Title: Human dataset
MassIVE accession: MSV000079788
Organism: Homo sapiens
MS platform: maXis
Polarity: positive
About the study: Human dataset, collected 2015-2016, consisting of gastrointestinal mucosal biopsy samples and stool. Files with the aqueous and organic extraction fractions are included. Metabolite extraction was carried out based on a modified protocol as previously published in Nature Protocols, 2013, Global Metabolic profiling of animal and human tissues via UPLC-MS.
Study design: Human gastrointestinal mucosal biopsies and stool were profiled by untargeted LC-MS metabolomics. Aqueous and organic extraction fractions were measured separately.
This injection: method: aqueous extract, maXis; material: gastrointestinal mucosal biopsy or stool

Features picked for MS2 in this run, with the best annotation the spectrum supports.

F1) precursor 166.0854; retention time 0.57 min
(120.0798, 999) [C8H10N+ phenylalanine immonium] (103.0535, 968) [C8H7+ loss of CH5NO2] (121.0833, 190) (104.0562, 123) (93.0689, 64) [C7H9+ loss of C2H3NO2] (119.0707, 63) (118.0639, 55) [C8H8N+ loss of CH4O2] (91.0549, 50) [C7H7+ benzyl/tropylium] (102.0441, 39) (107.0469, 31)
Phenylalanine, NC(Cc1ccccc1)C(=O)O; C9H11NO2, [M+H]+. No standard was run. Class: Carboxylic acids and derivatives.
Possible structures for C9H11NO2 [M+H]+ (probability): Phenylalanine, NC(Cc1ccccc1)C(=O)O (92%) | other (8%)

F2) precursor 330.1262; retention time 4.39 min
(182.0625, 999) [C9H12NOS+] (149.0704, 390) [C8H9N2O+] (150.0903, 379) [C9H12NO+] (120.0791, 292) [C8H10N+] (136.0749, 167) [C8H10NO+] (151.0969, 166) (297.1452, 139) [C17H19N3O2+•] (330.1236, 120) [C17H20N3O2S+ (precursor)] (183.0633, 89) (168.1007, 61) [C9H14NO2+] (181.0425, 61) [C8H9N2OS+] (166.0321, 60) [C8H8NOS+] (134.0460, 49) (282.1182, 49) (167.0407, 47) (121.0849, 46) (184.0589, 45) (152.1041, 39) (106.0519, 31)
[M+H]+ of C17H19N3O2S. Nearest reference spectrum Ufiprazole, COc1ccc2[nH]c(SCc3ncc(C)c(OC)c3C)nc2c1; the fit is partial, so an isomer is as likely. Class: Organoheterocyclic compounds > Benzimidazoles.

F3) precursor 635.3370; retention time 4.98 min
(143.1158, 999) (171.1113, 807) [C8H15N2O2+] (300.1559, 678) (187.0694, 480) (277.1160, 462) [C14H17N2O4+] (159.0752, 456) [C6H11N2O3+] (120.0781, 402) (129.1010, 364) (110.0685, 300) (166.0848, 278) [C9H12NO2+] (357.1766, 249) (227.1379, 231) [C11H19N2O3+] (228.1299, 225) [C5H18N5O5+] (217.1351, 224) (470.2570, 218) [C21H36N5O7+] (201.1255, 213) [C14H17O+] (272.1586, 210) [C12H22N3O4+] (442.2625, 205) [C20H36N5O6+] (301.1560, 204) (255.1314, 203) (341.2169, 201) (197.1261, 192) (635.3373, 192) [C30H47N6O9+ (precursor)] (465.2302, 177) (199.1743, 175) (136.0745, 174) [C8H10NO+] (172.1154, 171) (167.0890, 168)
Likely formula C30H46N6O9 ([M+H]+, ion C30H47N6O9+).

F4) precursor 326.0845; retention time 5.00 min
(326.0847, 999) [C18H14ClFN3+ (precursor)] (291.1156, 965) [C18H14FN3+•] (244.0317, 238) [C14H8ClFN+ loss of C4H6N2] (292.1187, 197) (290.1076, 165) [C18H13FN3+ loss of HCl] (249.0809, 137) [C16H10FN2+ loss of C2H4ClN] (209.0626, 136) [C14H8FN+•] (285.0576, 134) [C16H11ClFN2+ loss of C2H3N] (250.0882, 105) [C16H11FN2+•] (223.0770, 99) [C15H10FN+•] (246.0292, 62) (245.0365, 60) (258.0471, 54) [C15H10ClFN+ loss of C3H4N2] (208.0538, 49) [C14H7FN+] (287.0540, 49) (309.0573, 43) [C18H11ClFN2+ loss of NH3] (265.0521, 41) [C16H10ClN2+ loss of C2H4FN] (210.0660, 30)
Level 2: Midazolam | C18H13ClFN3 | [M+H]+ | Cc1ncc2n1-c1ccc(Cl)cc1C(c1ccccc1F)=NC2

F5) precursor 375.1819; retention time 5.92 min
(201.0458, 999) [C13H10Cl+] (166.0768, 395) [C13H10+•] (203.0427, 264) (165.0689, 185) [C13H9+] (202.0488, 134) (167.0807, 40) (193.0744, 35)
Putatively Hydroxyzine (C21H27ClN2O2, [M+H]+): OCCOCCN1CCN(C(c2ccccc2)c2ccc(Cl)cc2)CC1. Class: Benzene and substituted derivatives.

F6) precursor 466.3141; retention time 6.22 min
(412.2837, 999) [C26H38NO3+ loss of 3 H2O] (337.2517, 955) [C24H33O+] (319.2425, 413) [C24H31+] (209.1315, 386) [C16H17+] (227.1410, 386) [C16H19O+] (413.2878, 311) (158.0808, 234) [C7H12NO3+] (213.1618, 176) [C16H21+] (199.1455, 168) (159.1174, 157) (338.2551, 154) (309.2569, 126) (320.2464, 121) (293.2257, 119) (119.0832, 112) (157.1027, 112) (228.1450, 104) (239.1779, 97) [C18H23+] (145.1019, 96) (173.1308, 91) [C13H17+] (175.1433, 91) (227.1776, 91) [C17H23+] (183.1152, 83) [C14H15+] (147.1169, 80) [C11H15+] (237.1644, 80) [C18H21+] (229.1575, 80) [C16H21O+] (201.1641, 80) [C15H21+] (211.1471, 76) [C16H19+]
[M+H]+ of C26H43NO6. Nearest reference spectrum glycocholic acid, CC(CCC(=O)NCC(=O)O)C1CCC2C3C(O)CC4CC(O)CCC4(C)C3CC(O)C12C; the fit is partial, so an isomer is as likely. (Lipids and lipid-like molecules / Steroids and steroid derivatives)

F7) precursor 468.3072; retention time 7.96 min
(184.0720, 999) [C5H15NO4P+] (104.1063, 221) [C5H14NO+] (468.3071, 118) [C22H47NO7P+ (precursor)] (245.0770, 110) [C7H18O7P+] (124.9986, 105) [C2H6O4P+] (285.2420, 73) [C17H33O3+] (185.0743, 68) (450.2961, 40) [C22H45NO6P+ loss of H2O]
LPC 14:0, C22H46NO7P, [M+H]+; lysophosphatidylcholine by its class-specific fragments.

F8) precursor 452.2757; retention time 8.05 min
(311.2575, 999) [C19H35O3+] (153.1264, 126) [C10H17O+] (311.2959, 113) (280.2589, 108) (237.2148, 107) (226.1091, 74) (282.9341, 73) (403.7845, 72) (164.1580, 68) (404.9049, 67) (369.3500, 66) (238.2200, 65) (133.9237, 64) (135.1217, 64) (213.9912, 64) (293.0638, 63) (184.0725, 62) [C5H15NO4P+] (198.9023, 62) (301.7985, 62) (327.7451, 62) (170.0005, 61) [C6H5NO3P+] (139.1120, 60) [C9H15O+] (173.9733, 60) (382.9117, 58) (95.0847, 57) [C7H11+] (312.2596, 57) (379.2912, 57) (98.9810, 56)
Ion formula C21H43NO7P+; adduct and structure open. Class: Glycerophospholipids.

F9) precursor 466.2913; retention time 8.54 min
(325.2723, 999) [C20H37O3+] (326.2744, 248) (294.2782, 130) [C19H36NO+] (135.1144, 85) (245.0720, 83) (327.2813, 81) (275.2006, 65) (163.1485, 61) [C12H19+] (137.1357, 60) (295.2773, 60) (357.8619, 59) (155.0078, 56) (114.9905, 55) (228.9486, 54) (304.0993, 51) (309.3281, 50) (173.0307, 49) (292.8360, 49) (124.0133, 47) (145.1069, 47) (259.3215, 47) (268.9873, 47) (109.0986, 47) (430.0287, 47) (97.0995, 45) (216.0696, 45) (308.8668, 45) (384.2159, 45)
Lipid: LPE 17:1 (C22H44NO7P, [M+H]+).

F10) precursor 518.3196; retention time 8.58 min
(184.0727, 999) (146.9810, 435) [C2H5NaO4P+] (313.2723, 390) [C19H37O3+] (459.2473, 221) [C21H41NaO7P+ loss of C3H9N] (104.1067, 139) [C5H14NO+] (124.9989, 113) (518.3194, 109) [C24H50NNaO7P+ (precursor)] (314.2760, 104) (185.0761, 82) (258.1088, 55) (239.2334, 52) (337.2746, 45) [C21H37O3+] (503.3286, 41) (502.3370, 39) (147.9861, 38) (460.2569, 36) (133.0992, 35) (109.1019, 33) (515.3192, 33) (257.2459, 31)
Ion formula C24H50NNaO7P+; adduct and structure open. Class: Glycerophospholipids.

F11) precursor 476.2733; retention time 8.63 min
(433.2309, 999) [C19H39NaO7P+ loss of C2H5N] (313.2728, 473) [C19H37O3+] (415.2215, 263) [C19H37NaO6P+ loss of C2H7NO] (434.2345, 240) (476.2710, 135) [C21H44NNaO7P+ (precursor)] (314.2767, 131) (195.0016, 108) [C3H9NaO6P+] (164.0063, 86) (416.2251, 84) (449.1920, 70) (337.2726, 65) (147.1179, 54) (308.9442, 53) (436.2422, 47) (353.2664, 43) [C19H38NaO4+] (136.9283, 41) (300.8737, 41) (437.3005, 40) (177.9962, 40) (120.9654, 39) (433.3065, 39) (165.1629, 38) (234.0233, 36) (135.0833, 35) (112.1393, 35) (286.8596, 35) (306.2772, 35) (435.2347, 34)
Level 3: C21H44NO7P | [M+Na]+ | LPE 16:0 or isomer. Compound class: lysophosphatidylethanolamine.

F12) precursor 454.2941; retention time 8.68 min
(313.2733, 999) [C19H37O3+] (314.2767, 176) (282.2784, 146) [C18H36NO+] (155.0102, 36) (239.2359, 33)
LPE 16:0, C21H44NO7P, [M+H]+; lysophosphatidylethanolamine by its class-specific fragments.

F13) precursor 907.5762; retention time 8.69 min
(313.2729, 999) [C19H37O3+] (454.2913, 690) (436.2787, 333) [C21H43NO6P+] (455.2925, 242) (314.2760, 197) (496.3418, 159) (518.3201, 117) (393.2427, 115) (282.2754, 106) (184.0728, 104) [C5H15NO4P+] (437.2802, 103) (216.0599, 92) (456.2899, 83) (394.2440, 65) (459.2498, 65) (98.9851, 55) (519.3266, 51) (198.0509, 50) [C5H13NO5P+] (520.3340, 39) (412.2566, 39) (104.1083, 38) (369.1745, 37) (478.3169, 35) (382.1732, 34) (299.0871, 34) (511.2348, 34) (723.4064, 34) (673.2582, 32)
Ion formula C42H89N2O14P2+; adduct and structure open. Class: Glycerophospholipids.

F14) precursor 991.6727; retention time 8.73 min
(496.3403, 999) (184.0733, 246) [C5H15NO4P+] (497.3427, 210) (104.1064, 137) [C5H14NO+] (991.6706, 82) [C48H101N2O14P2+ (precursor)] (478.3278, 41) (498.3456, 34)
Ion formula C48H101N2O14P2+; adduct and structure open. Class: Glycerophospholipids.

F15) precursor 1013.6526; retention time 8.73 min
(518.3212, 999) (459.2475, 348) (104.1063, 333) [C5H14NO+] (519.3251, 233) (1013.6523, 157) [C48H100N2NaO14P2+ (precursor)] (496.3387, 97) (460.2508, 83) (520.3263, 54) (184.0729, 39) (510.3544, 34)
Ion formula C48H100N2NaO14P2+; adduct and structure open. Class: Glycerophospholipids.

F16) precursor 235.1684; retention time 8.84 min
(179.1047, 999) [C11H15O2+ loss of C4H8] (235.1696, 697) [C15H23O2+ (precursor)] (180.1083, 150) (169.9291, 134) (223.0617, 128) (203.9350, 123) (188.1083, 122) (219.1331, 118) (119.0856, 114) [C9H11+] (131.0478, 111) (133.1037, 111) (96.9389, 108) (156.8888, 100) (123.0433, 97) [C7H7O2+] (164.0714, 97) (173.9601, 97) (214.9257, 97) (159.1164, 95) [C12H15+ loss of C3H8O2] (155.9876, 94) (189.8709, 92) (119.0132, 90) (133.9053, 87) (135.0856, 87) (194.8720, 87) (195.9084, 87) (163.0704, 83) (170.9218, 83) (161.9801, 80)
Likely formula C15H22O2 ([M+H]+, ion C15H23O2+).

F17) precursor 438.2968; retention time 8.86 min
(266.2827, 999) [C18H36N+] (284.2926, 207) [C18H38NO+] (267.2861, 132) (364.2617, 115) [C18H39NO4P+ loss of C3H6O2] (438.2979, 77) [C21H45NO6P+ (precursor)] (420.2845, 67) [C21H43NO5P+ loss of H2O] (155.0104, 62) [C3H8O5P+] (285.2950, 42)
Level 3: C21H44NO6P | [M+H]+ | LPE O-16:1 or isomer. (ether lysophosphatidylethanolamine)

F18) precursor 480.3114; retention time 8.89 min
(339.2900, 999) [C21H39O3+] (340.2922, 203) (308.2944, 187) [C20H38NO+] (155.0097, 48) [C3H8O5P+] (309.2976, 37) (265.2517, 35) (341.2942, 31)
[M+H]+ of LPE 18:1, C23H46NO7P.

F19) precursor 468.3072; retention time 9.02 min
(327.2874, 999) [C20H39O3+] (328.2917, 167) (296.2928, 165) [C19H38NO+] (155.0083, 74) (173.0191, 73) [C3H10O6P+] (329.2926, 58) (98.9826, 53) [H4O4P+] (253.2522, 43) [C17H33O+] (216.0630, 39) (142.0263, 36) (125.1291, 35) (271.2580, 34) (297.2968, 34) (245.0744, 30)
Level 3: LPE 17:0 | C22H46NO7P | [M+H]+.

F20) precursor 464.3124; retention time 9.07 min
(292.2985, 999) [C20H38N+] (310.3098, 330) [C20H40NO+] (293.3015, 261) (464.3116, 99) [C23H47NO6P+ (precursor)] (155.0088, 96) [C3H8O5P+] (446.2990, 64) [C23H45NO5P+ loss of H2O] (390.2721, 50) [C20H41NO4P+ loss of C3H6O2] (142.0267, 43) [C2H9NO4P+] (249.2609, 37) (294.3082, 35) (109.0981, 33) (95.0856, 32) (311.3109, 30)
Likely formula C23H46NO6P ([M+H]+, ion C23H47NO6P+). Class: Glycerophospholipids.
Possible structures for C23H46NO6P [M+H]+ (probability): CCCCCC=CCC=CCCCCCCCCNCCOP(=O)(O)OCC(O)CO (in silico) (14%) | other (86%)

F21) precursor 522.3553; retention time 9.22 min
(184.0726, 999) [C5H15NO4P+] (339.2862, 365) [C21H39O3+] (104.1054, 317) [C5H14NO+] (522.3533, 151) [C26H53NO7P+ (precursor)] (265.2536, 125) (155.0077, 120) (185.0760, 119) (375.0869, 112) (366.8328, 100) (110.1067, 88) (347.7623, 83) (154.9491, 80) (340.2945, 79) (457.7449, 74) (97.0602, 73) (434.8688, 72) (277.2189, 71) (455.1671, 71) (166.0710, 69) (205.0206, 69) (247.2564, 68) (391.2924, 68) (449.1903, 68) (463.2175, 68) (294.8665, 67) (320.8369, 67) (173.0203, 65) [C3H10O6P+] (51.9100, 64)
Fragments are those of a lysophosphatidylcholine. Mass fits LPC 18:1, C26H52NO7P, as [M+H]+.

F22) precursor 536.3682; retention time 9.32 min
(184.0717, 999) [C5H15NO4P+] (104.1050, 112) (340.2939, 104) (195.0017, 100) (185.0790, 96) [C9H13O4+] (124.9974, 92) (536.3677, 86) [C27H55NO7P+ (precursor)] (518.3541, 85) (121.0954, 61) (109.0995, 60) [C8H13+] (166.0648, 60) [C12H8N+] (135.1156, 59) [C10H15+] (69.9524, 57) (392.2013, 55) (306.7880, 54) (180.9931, 53) (411.7519, 53) (344.0912, 52) (415.1227, 52) (359.0849, 50) (457.0861, 50) (232.9965, 50) (398.8307, 50) (272.2243, 49) (323.9171, 49) (353.3043, 49) [C22H41O3+] (372.1669, 49) (185.1024, 48)
[M+H]+ of LPC 19:1, C27H54NO7P (rule-based lipid annotation).
